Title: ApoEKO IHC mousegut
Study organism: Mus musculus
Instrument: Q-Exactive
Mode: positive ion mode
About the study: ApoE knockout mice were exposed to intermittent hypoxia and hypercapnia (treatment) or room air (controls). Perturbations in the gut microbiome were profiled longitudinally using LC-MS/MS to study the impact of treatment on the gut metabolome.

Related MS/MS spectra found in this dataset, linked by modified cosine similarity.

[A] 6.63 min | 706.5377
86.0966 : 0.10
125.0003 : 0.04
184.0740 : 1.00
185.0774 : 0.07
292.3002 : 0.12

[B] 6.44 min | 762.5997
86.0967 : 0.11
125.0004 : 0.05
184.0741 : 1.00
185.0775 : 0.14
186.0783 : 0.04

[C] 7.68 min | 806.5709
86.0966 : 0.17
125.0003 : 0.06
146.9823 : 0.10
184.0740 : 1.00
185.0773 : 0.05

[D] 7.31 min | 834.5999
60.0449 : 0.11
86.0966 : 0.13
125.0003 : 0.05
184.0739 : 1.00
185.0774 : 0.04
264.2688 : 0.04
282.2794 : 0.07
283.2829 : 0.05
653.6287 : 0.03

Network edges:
B - A: 56.0620 (+C4H8)
D - B: 72.0002 (+C6)
C - A: 100.0332 (+C8H4)

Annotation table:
B: Fragments are those of a phosphatidylcholine. Mass fits PC 34:0, C42H84NO8P, as [M+H]+.
A: [M+H]+ of PC 30:0, C38H76NO8P (rule-based lipid annotation).
D: [M+H]+ of PC 40:6, C48H84NO8P (rule-based lipid annotation).
C: [M+H]+ of PC 38:6, C46H80NO8P.
